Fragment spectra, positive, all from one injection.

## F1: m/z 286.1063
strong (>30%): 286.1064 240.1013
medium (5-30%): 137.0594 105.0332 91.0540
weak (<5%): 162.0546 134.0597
C16H16NO4+; most likely C16H15NO4 as [M+H]+. No structure assigned. Confidence 0.99. Observed at 2.8 min.
Possible structures for C16H15NO4 [M+H]+ (probability): 2-(2-amino-3-benzoyl-5-methoxyphenyl)acetic acid, COc1cc(CC(=O)O)c(N)c(C(=O)c2ccccc2)c1 0.06 | COc1ccc(C(=NCC(=O)O)c2ccccc2)c(O)c1 (in silico) 0.05 | something else 0.89
Peaks: m/z 91.0540 C7H7+ | m/z 105.0332 C7H5O+ | m/z 134.0597 C8H8NO+ | m/z 137.0594 C8H9O2+ | m/z 162.0546 C9H8NO2+ | m/z 240.1013 C15H14NO2+ loss of CH2O2 | m/z 286.1064 C16H16NO4+ precursor

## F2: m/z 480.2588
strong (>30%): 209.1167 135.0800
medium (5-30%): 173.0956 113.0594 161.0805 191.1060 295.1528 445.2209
C25H38NO8+; most likely C25H34O8 as [M+NH4]+. No structure assigned. Confidence 0.99. Observed at 3.5 min.
Peaks: m/z 113.0594 C6H9O2+ | m/z 135.0800 C9H11O+ | m/z 161.0805 C7H13O4+ | m/z 173.0956 C12H13O+ | m/z 191.1060 C12H15O2+ | m/z 209.1167 C12H17O3+ | m/z 295.1528 C16H23O5+ | m/z 445.2209 C25H33O7+ loss of H2O + NH3

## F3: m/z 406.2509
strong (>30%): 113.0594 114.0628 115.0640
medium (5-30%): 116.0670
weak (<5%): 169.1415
No confident match or formula. Observed at 3.7 min.

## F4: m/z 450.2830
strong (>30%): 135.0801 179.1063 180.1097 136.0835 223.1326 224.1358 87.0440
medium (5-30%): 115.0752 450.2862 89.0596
C25H40NO6+; most likely C25H36O6 as [M+NH4]+. No structure assigned. Confidence 0.92. Observed at 3.8 min.
Peaks: m/z 87.0440 C4H7O2+ | m/z 115.0752 C6H11O2+ | m/z 135.0801 C9H11O+ | m/z 179.1063 C11H15O2+ | m/z 223.1326 C13H19O3+ | m/z 450.2862 C25H40NO6+ precursor

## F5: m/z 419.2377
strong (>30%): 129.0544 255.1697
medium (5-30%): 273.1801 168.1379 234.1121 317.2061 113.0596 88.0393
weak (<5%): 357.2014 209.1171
C19H35N2O8+; most likely C19H34N2O8 as [M+H]+. No structure assigned. Confidence 0.96. Observed at 3.4 min.
Peaks: m/z 88.0393 C3H6NO2+ | m/z 113.0596 C6H9O2+ | m/z 129.0544 C6H9O3+ | m/z 168.1379 C10H18NO+ | m/z 209.1171 C12H17O3+ | m/z 255.1697 C13H23N2O3+ | m/z 273.1801 C13H25N2O4+ | m/z 317.2061 C15H29N2O5+ | m/z 357.2014 C17H29N2O6+ loss of C2H6O2

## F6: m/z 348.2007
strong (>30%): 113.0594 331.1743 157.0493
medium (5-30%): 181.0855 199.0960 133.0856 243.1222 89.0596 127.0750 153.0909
C16H30NO7+; most likely C16H26O7 as [M+NH4]+. No structure assigned. Confidence 0.95. Observed at 3.4 min.
Peaks: m/z 89.0596 C4H9O2+ | m/z 113.0594 C6H9O2+ | m/z 127.0750 C7H11O2+ | m/z 133.0856 C6H13O3+ | m/z 153.0909 C9H13O2+ | m/z 157.0493 C7H9O4+ | m/z 181.0855 C10H13O3+ | m/z 199.0960 C10H15O4+ | m/z 243.1222 C12H19O5+ | m/z 331.1743 C16H27O7+ loss of NH3

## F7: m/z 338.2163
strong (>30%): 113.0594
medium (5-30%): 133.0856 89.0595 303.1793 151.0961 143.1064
C15H32NO7+; most likely C15H28O7 as [M+NH4]+. No structure assigned. Confidence 0.86. Observed at 2.7 min.
Peaks: m/z 89.0595 C4H9O2+ | m/z 113.0594 C6H9O2+ | m/z 133.0856 C6H13O3+ | m/z 143.1064 C8H15O2+ | m/z 151.0961 C6H15O4+ | m/z 303.1793 C15H27O6+ loss of H2O + NH3

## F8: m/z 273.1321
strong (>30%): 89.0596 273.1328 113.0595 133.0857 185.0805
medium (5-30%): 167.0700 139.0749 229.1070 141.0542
Best ion formula, uncertain: C13H21O6+. This ion alone may not settle the call. Confidence 0.65. Observed at 2.9 min.
Peaks: m/z 89.0596 C4H9O2+ | m/z 113.0595 C6H9O2+ | m/z 133.0857 C6H13O3+ | m/z 139.0749 C8H11O2+ | m/z 141.0542 C7H9O3+ | m/z 167.0700 C9H11O3+ | m/z 185.0805 C9H13O4+ loss of C4H8O2 | m/z 229.1070 C11H17O5+ loss of C2H4O | m/z 273.1328 C13H21O6+ precursor

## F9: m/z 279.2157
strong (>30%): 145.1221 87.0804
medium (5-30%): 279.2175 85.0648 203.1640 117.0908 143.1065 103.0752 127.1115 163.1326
C14H31O5+; most likely C14H30O5 as [M+H]+. No structure assigned. Confidence 0.97. Observed at 3.2 min.
Peaks: m/z 85.0648 C5H9O+ | m/z 87.0804 C5H11O+ | m/z 103.0752 C5H11O2+ | m/z 117.0908 C6H13O2+ | m/z 127.1115 C8H15O+ | m/z 143.1065 C8H15O2+ | m/z 145.1221 C8H17O2+ | m/z 163.1326 C8H19O3+ | m/z 203.1640 C11H23O3+ loss of C3H8O2 | m/z 279.2175 C14H31O5+ precursor

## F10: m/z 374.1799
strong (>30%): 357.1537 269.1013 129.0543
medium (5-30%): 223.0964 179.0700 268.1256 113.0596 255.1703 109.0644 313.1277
C17H28NO8+; most likely C17H24O8 as [M+NH4]+. No structure assigned. Confidence 0.95. Observed at 3.1 min.
Peaks: m/z 109.0644 C7H9O+ | m/z 113.0596 C6H9O2+ | m/z 129.0543 C6H9O3+ | m/z 179.0700 C10H11O3+ | m/z 223.0964 C12H15O4+ | m/z 269.1013 C13H17O6+ | m/z 313.1277 C15H21O7+ loss of C2H7NO | m/z 357.1537 C17H25O8+ loss of NH3

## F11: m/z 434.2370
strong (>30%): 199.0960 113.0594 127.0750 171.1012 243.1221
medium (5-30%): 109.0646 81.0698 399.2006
C20H36NO9+; most likely C20H32O9 as [M+NH4]+. No structure assigned. Confidence 0.93. Observed at 3.8 min.
Peaks: m/z 81.0698 C6H9+ | m/z 109.0646 C7H9O+ | m/z 113.0594 C6H9O2+ | m/z 127.0750 C7H11O2+ | m/z 171.1012 C9H15O3+ | m/z 199.0960 C10H15O4+ | m/z 243.1221 C12H19O5+ | m/z 399.2006 C20H31O8+ loss of H2O + NH3

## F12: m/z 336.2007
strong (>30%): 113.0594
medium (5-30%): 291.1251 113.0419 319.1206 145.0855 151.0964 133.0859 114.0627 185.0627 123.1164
C15H30NO7+; most likely C15H26O7 as [M+NH4]+. No structure assigned. Confidence 0.91. Observed at 3.4 min.
Possible structures for C15H26O7 [M+NH4]+ (probability): C=C(C)C(=O)OCCOCCOCCOCCC(=O)OCC 0.23 | something else 0.77
Peaks: m/z 113.0594 C6H9O2+ | m/z 123.1164 C9H15+ | m/z 133.0859 C6H13O3+ | m/z 145.0855 C7H13O3+ | m/z 151.0964 C6H15O4+

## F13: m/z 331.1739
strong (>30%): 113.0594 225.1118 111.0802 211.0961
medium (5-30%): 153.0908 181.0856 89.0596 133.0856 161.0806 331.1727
Best ion formula, uncertain: C16H27O7+. Confidence 0.75. Observed at 2.8 min.
Peaks: m/z 89.0596 C4H9O2+ | m/z 111.0802 C7H11O+ | m/z 113.0594 C6H9O2+ | m/z 133.0856 C6H13O3+ | m/z 153.0908 C9H13O2+ | m/z 161.0806 C7H13O4+ | m/z 181.0856 C10H13O3+ | m/z 211.0961 C11H15O4+ | m/z 225.1118 C12H17O4+ | m/z 331.1727 C16H27O7+ precursor

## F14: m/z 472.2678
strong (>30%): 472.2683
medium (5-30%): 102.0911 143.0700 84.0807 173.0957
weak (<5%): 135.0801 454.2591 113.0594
The ion is C27H38NO6+. Confidence 1.00. Observed at 3.6 min.
Peaks: m/z 84.0807 C5H10N+ | m/z 102.0911 C5H12NO+ | m/z 113.0594 C6H9O2+ | m/z 135.0801 C9H11O+ | m/z 143.0700 C7H11O3+ | m/z 173.0957 C12H13O+ | m/z 454.2591 C27H36NO5+ loss of H2O | m/z 472.2683 C27H38NO6+ precursor

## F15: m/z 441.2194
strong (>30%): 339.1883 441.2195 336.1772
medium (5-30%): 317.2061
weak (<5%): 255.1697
C19H34N2NaO8+; most likely C19H34N2O8 as [M+Na]+. No structure assigned. Confidence 0.96. Observed at 3.3 min.
Peaks: m/z 255.1697 C13H23N2O3+ | m/z 317.2061 C15H29N2O5+ | m/z 336.1772 C16H27NNaO5+ | m/z 339.1883 C15H28N2NaO5+ | m/z 441.2195 C19H34N2NaO8+ precursor

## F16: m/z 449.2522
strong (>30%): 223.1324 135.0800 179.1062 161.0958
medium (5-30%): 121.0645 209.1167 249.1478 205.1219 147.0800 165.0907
C25H37O7+; most likely C25H36O7 as [M+H]+. No structure assigned. Confidence 0.94. Observed at 3.5 min.
Possible structures for C25H36O7 [M+H]+ (probability): CC(C)(c1ccc(OCCOCCO)cc1)c1ccc(OCCOCCOCCO)cc1 (in silico) 0.14 | CC(C)(c1ccc(OCCOCCO)cc1)c1ccc(OCCOCCO)c(CCO)c1 0.07 | CC(C)(c1ccc(OCCO)cc1)c1ccc(OCCOCCOCCOCCO)cc1 (in silico) 0.05 | something else 0.74
Peaks: m/z 121.0645 C8H9O+ | m/z 135.0800 C9H11O+ | m/z 147.0800 C10H11O+ | m/z 161.0958 C11H13O+ | m/z 165.0907 C10H13O2+ | m/z 179.1062 C11H15O2+ | m/z 205.1219 C13H17O2+ | m/z 209.1167 C12H17O3+ | m/z 223.1324 C13H19O3+ | m/z 249.1478 C15H21O3+

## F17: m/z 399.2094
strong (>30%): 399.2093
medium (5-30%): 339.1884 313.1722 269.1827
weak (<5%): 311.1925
C17H32N2NaO7+; most likely C17H32N2O7 as [M+Na]+. No structure assigned. Confidence 0.93. Observed at 3.2 min.
Peaks: m/z 269.1827 C12H26N2NaO3+ | m/z 311.1925 C14H28N2NaO4+ loss of C3H4O3 | m/z 313.1722 C13H26N2NaO5+ loss of C4H6O2 | m/z 339.1884 C15H28N2NaO5+ loss of C2H4O2 | m/z 399.2093 C17H32N2NaO7+ precursor

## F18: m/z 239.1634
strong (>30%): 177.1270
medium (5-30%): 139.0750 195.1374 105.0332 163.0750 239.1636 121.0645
The ion is C14H23O3+. Confidence 0.99. Observed at 3.5 min.
Peaks: m/z 105.0332 C7H5O+ | m/z 121.0645 C8H9O+ | m/z 139.0750 C8H11O2+ | m/z 177.1270 C12H17O+ loss of C2H6O2 | m/z 195.1374 C12H19O2+ loss of C2H4O | m/z 239.1636 C14H23O3+ precursor

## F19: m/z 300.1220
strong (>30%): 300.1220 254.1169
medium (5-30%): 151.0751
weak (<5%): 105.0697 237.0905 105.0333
C17H18NO4+; most likely C17H17NO4 as [M+H]+. No structure assigned. Confidence 0.99. Observed at 3.2 min.
Peaks: m/z 105.0333 C7H5O+ | m/z 105.0697 C8H9+ | m/z 151.0751 C9H11O2+ | m/z 237.0905 C16H13O2+ loss of CH5NO2 | m/z 254.1169 C16H16NO2+ loss of CH2O2 | m/z 300.1220 C17H18NO4+ precursor

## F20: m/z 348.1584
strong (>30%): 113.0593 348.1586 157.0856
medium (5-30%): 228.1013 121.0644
Best ion formula, uncertain: C22H22NO3+. Confidence 0.51. Observed at 3.5 min.
Peaks: m/z 113.0593 C6H9O2+ | m/z 121.0644 C8H9O+ | m/z 157.0856 C8H13O3+ | m/z 228.1013 C14H14NO2+ | m/z 348.1586 C22H22NO3+ precursor

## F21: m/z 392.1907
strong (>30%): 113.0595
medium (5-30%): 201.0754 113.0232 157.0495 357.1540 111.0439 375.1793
C17H30NO9+; most likely C17H26O9 as [M+NH4]+. No structure assigned. Confidence 0.98. Observed at 3.1 min.
Peaks: m/z 111.0439 C6H7O2+ | m/z 113.0232 C5H5O3+ | m/z 113.0595 C6H9O2+ | m/z 157.0495 C7H9O4+ | m/z 201.0754 C9H13O5+ | m/z 357.1540 C17H25O8+ loss of H2O + NH3

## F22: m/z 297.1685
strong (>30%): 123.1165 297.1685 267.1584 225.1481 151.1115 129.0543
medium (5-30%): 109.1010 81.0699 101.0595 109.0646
Best ion formula, uncertain: C16H25O5+. Confidence 0.61. Observed at 3.1 min.
Peaks: m/z 81.0699 C6H9+ | m/z 101.0595 C5H9O2+ | m/z 109.0646 C7H9O+ | m/z 109.1010 C8H13+ | m/z 123.1165 C9H15+ | m/z 129.0543 C6H9O3+ | m/z 151.1115 C10H15O+ | m/z 225.1481 C13H21O3+ loss of C3H4O2 | m/z 267.1584 C15H23O4+ loss of CH2O | m/z 297.1685 C16H25O5+ precursor

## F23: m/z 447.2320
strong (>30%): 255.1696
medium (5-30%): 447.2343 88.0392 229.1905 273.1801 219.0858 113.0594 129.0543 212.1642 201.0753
Best formula C20H34N2O9 as [M+H]+; not identified further. Observed at 3.5 min.
Peaks: m/z 88.0392 C3H6NO2+ | m/z 113.0594 C6H9O2+ | m/z 129.0543 C6H9O3+ | m/z 201.0753 C9H13O5+ | m/z 212.1642 C12H22NO2+ | m/z 219.0858 C9H15O6+ | m/z 229.1905 C12H25N2O2+ | m/z 255.1696 C13H23N2O3+ | m/z 273.1801 C13H25N2O4+ | m/z 447.2343 C20H35N2O9+ precursor

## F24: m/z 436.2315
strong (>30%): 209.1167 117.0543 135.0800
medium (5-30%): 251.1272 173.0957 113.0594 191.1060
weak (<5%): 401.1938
C23H34NO7+; most likely C23H30O7 as [M+NH4]+. No structure assigned. Class: Benzene and substituted derivatives. Confidence 1.00. Observed at 3.6 min.
Possible structures for C23H30O7 [M+NH4]+ (probability): CC(=O)OCC(O)COc1ccc(C(C)(C)c2ccc(OCC(O)CO)cc2)cc1 (in silico) 0.20 | CC(=O)OC(CO)COc1ccc(C(C)(C)c2ccc(OCC(O)CO)cc2)cc1 (in silico) 0.04 | something else 0.76
Peaks: m/z 113.0594 C6H9O2+ | m/z 117.0543 C5H9O3+ | m/z 135.0800 C9H11O+ | m/z 173.0957 C12H13O+ | m/z 191.1060 C12H15O2+ | m/z 209.1167 C12H17O3+ | m/z 251.1272 C14H19O4+ | m/z 401.1938 C23H29O6+ loss of H2O + NH3

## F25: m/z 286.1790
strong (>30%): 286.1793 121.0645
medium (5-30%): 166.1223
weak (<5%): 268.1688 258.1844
C18H24NO2+; most likely C18H23NO2 as [M+H]+. No structure assigned. Confidence 0.73. Observed at 3.3 min.
Peaks: m/z 121.0645 C8H9O+ | m/z 166.1223 C10H16NO+ | m/z 258.1844 C17H24NO+ loss of CO | m/z 268.1688 C18H22NO+ loss of H2O | m/z 286.1793 C18H24NO2+ precursor

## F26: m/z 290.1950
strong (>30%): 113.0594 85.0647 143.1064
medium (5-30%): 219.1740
Best ion formula, uncertain: C14H28NO5+. Confidence 0.86. Observed at 3.6 min.
Peaks: m/z 85.0647 C5H9O+ | m/z 113.0594 C6H9O2+ | m/z 143.1064 C8H15O2+

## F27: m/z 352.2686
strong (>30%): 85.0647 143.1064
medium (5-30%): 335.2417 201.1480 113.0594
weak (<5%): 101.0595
C17H38NO6+; most likely C17H34O6 as [M+NH4]+. No structure assigned. Class: Organooxygen compounds. Confidence 0.99. Observed at 3.2 min.
Possible structures for C17H34O6 [M+NH4]+ (probability): C=COCC(C)OCC(C)OCC(C)OCC(C)OCC(C)O 0.44 | C=COC(C)COC(C)COC(C)COC(C)COC(C)CO 0.03 | CC(O)COC(C)COC(C)COC(C)COCC1CCCO1 0.03 | something else 0.50
Peaks: m/z 85.0647 C5H9O+ | m/z 101.0595 C5H9O2+ | m/z 113.0594 C6H9O2+ | m/z 143.1064 C8H15O2+ | m/z 335.2417 C17H35O6+ loss of NH3

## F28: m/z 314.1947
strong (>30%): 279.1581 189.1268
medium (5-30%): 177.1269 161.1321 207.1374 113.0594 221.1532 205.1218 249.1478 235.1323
The ion is C16H28NO5+. Confidence 0.99. Observed at 3.4 min.
Peaks: m/z 113.0594 C6H9O2+ | m/z 161.1321 C12H17+ | m/z 177.1269 C12H17O+ | m/z 189.1268 C13H17O+ | m/z 205.1218 C13H17O2+ | m/z 207.1374 C13H19O2+ | m/z 221.1532 C14H21O2+ loss of C2H7NO3 | m/z 235.1323 C14H19O3+ loss of C2H9NO2 | m/z 249.1478 C15H21O3+ loss of CH7NO2 | m/z 279.1581 C16H23O4+ loss of H2O + NH3

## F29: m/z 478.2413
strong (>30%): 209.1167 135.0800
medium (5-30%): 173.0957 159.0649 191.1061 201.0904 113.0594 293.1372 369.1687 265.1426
C25H36NO8+; most likely C25H32O8 as [M+NH4]+. No structure assigned. Confidence 1.00. Observed at 3.8 min.
Peaks: m/z 113.0594 C6H9O2+ | m/z 135.0800 C9H11O+ | m/z 159.0649 C7H11O4+ | m/z 173.0957 C12H13O+ | m/z 191.1061 C12H15O2+ | m/z 201.0904 C13H13O2+ | m/z 209.1167 C12H17O3+ | m/z 265.1426 C15H21O4+ | m/z 293.1372 C16H21O5+ | m/z 369.1687 C22H25O5+

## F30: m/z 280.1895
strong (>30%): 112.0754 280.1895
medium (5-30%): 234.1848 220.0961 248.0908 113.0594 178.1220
The ion is C16H26NO3+. Confidence 0.99. Observed at 3.7 min.
Peaks: m/z 112.0754 C6H10NO+ | m/z 113.0594 C6H9O2+ | m/z 178.1220 C11H16NO+ | m/z 234.1848 C15H24NO+ loss of CH2O2 | m/z 280.1895 C16H26NO3+ precursor

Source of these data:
Organism: Homo sapiens
Acquired on: Q Exactive
This injection: clinical group: no disease reported; extract: methanol-water (1:1); material: tooth powder; method: C18 reverse phase, ESI positive, Q Exactive
Study: phase2 1000 teeth
MassIVE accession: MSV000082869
